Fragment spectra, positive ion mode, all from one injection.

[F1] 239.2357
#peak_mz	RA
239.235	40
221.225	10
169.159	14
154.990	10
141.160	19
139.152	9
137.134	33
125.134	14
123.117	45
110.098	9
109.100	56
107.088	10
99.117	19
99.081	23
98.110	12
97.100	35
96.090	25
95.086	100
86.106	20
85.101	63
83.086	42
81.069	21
Ion formula C16H31O+; adduct and structure open. RT 466 s.
Peak assignments: 239.235: precursor | 221.225: C16H29+ | 169.159: C11H21O+ | 123.117: C9H15+ | 109.100: C8H13+ | 99.117: C7H15+ | 99.081: C6H11O+ | 97.100: C7H13+ | 95.086: C7H11+ | 85.101: C6H13+ | 83.086: C6H11+ | 81.069: C6H9+

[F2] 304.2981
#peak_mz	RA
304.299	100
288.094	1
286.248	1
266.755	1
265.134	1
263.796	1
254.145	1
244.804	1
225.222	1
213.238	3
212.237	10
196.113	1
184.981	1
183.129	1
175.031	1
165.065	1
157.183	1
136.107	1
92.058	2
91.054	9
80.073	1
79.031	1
Ion formula C21H38N+; adduct and structure open. Class: Benzene and substituted derivatives. RT 352 s.
Peak assignments: 304.299: precursor | 212.237: C14H30N+ | 91.054: C7H7+

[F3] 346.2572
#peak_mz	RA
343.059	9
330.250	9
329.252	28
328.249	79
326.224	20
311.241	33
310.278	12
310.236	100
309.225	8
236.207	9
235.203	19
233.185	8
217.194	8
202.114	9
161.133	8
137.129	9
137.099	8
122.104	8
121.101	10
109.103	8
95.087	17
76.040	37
Ion formula C18H36NO5+; adduct and structure open. RT 239 s.
Possible structures for C18H35NO5 [M+H]+ (probability): 20% Broussonetine D, O=C(CCCCO)CCCCCCCCC1NC(CO)C(O)C1O | 11% Broussonetine C, O=C(CCCO)CCCCCCCCCC1NC(CO)C(O)C1O | 69% other
Peak assignments: 328.249: C18H34NO4+ | 310.236: C18H32NO3+ | 217.194: C16H25+ | 161.133: C12H17+ | 121.101: C9H13+ | 76.040: C2H6NO2+

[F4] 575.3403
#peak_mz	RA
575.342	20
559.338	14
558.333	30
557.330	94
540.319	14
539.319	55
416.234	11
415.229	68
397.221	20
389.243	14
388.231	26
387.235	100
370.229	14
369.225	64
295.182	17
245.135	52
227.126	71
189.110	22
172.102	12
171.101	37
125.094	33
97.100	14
Ion C29H51O11+, likely [M+H]+ of C29H50O11; structure open. RT 319 s.
Peak assignments: 575.342: precursor | 557.330: C29H49O10+ | 539.319: C29H47O9+ | 415.229: C21H35O8+ | 397.221: C21H33O7+ | 387.235: C20H35O7+ | 369.225: C20H33O6+ | 227.126: C12H19O4+ | 171.101: C9H15O3+ | 97.100: C7H13+

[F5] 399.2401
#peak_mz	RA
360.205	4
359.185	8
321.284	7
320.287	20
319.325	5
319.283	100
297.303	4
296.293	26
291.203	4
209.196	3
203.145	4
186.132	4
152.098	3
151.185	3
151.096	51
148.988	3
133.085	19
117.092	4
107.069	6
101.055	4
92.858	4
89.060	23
Ion C18H39O7S+, likely [M+H]+ of C18H38O7S; structure open. RT 362 s.
Possible structures for C18H38O7S [M+H]+ (probability): 50% 2-[2-(2-dodecoxyethoxy)ethoxy]ethyl hydrogen sulfate, CCCCCCCCCCCCOCCOCCOCCOS(=O)(=O)O | 50% other
Peak assignments: 319.283: C18H39O4+ | 151.096: C6H15O4+ | 133.085: C6H13O3+ | 107.069: C4H11O3+ | 89.060: C4H9O2+

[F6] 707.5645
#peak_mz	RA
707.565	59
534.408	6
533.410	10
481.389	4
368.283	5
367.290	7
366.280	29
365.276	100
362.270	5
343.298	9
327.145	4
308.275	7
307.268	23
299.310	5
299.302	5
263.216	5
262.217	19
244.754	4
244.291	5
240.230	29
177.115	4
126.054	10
Ion formula C38H76N4NaO6+; adduct and structure open. RT 289 s.
Peak assignments: 707.565: precursor | 534.408: C30H57NNaO5+ | 481.389: C29H53O5+ | 362.270: C22H36NO3+ | 307.268: C14H35N4O3+ | 262.217: C17H28NO+ | 126.054: C6H8NO2+

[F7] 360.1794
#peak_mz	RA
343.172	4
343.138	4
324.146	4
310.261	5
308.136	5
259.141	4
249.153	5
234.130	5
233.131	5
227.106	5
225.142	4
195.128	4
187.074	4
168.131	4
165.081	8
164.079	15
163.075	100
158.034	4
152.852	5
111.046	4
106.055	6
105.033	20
Ion formula C20H26NO5+; adduct and structure open. RT 380 s.
Peak assignments: 233.131: C18H17+ | 227.106: C15H15O2+ | 163.075: C10H11O2+ | 105.033: C7H5O+

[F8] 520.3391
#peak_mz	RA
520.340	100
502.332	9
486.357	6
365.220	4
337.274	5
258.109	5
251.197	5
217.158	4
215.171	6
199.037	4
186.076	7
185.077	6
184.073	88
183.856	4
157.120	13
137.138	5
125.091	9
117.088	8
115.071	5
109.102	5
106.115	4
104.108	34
Lipid: LPC 18:2 (C26H50NO7P, [M+H]+). RT 350 s.
Peak assignments: 520.340: precursor | 337.274: C21H37O3+ | 258.109: C8H21NO6P+ | 217.158: C15H21O+ | 199.037: C12H7O3+ | 184.073: C5H15NO4P+ | 109.102: C8H13+ | 104.108: C5H14NO+

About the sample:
Organism: Homo sapiens
Acquired on: maXis
Study design: Forensic study of skin chemistry from swabs of volunteers' hands (fingers and palm) and of their personal objects such as phones, keys and wallets. Samples come from many healthy volunteers, analysed by LC-MS/MS.
Preparation in this study: Moist swabs (50% ethanol) extracted in ethanol-water 1:1; reverse phase C18 LC, positive electrospray on a maXis Impact HD QTOF; amitriptyline as internal standard.
Extract: ethanol-water (1:1)
Material: skin swab, thumb
Clinical group: healthy
Method: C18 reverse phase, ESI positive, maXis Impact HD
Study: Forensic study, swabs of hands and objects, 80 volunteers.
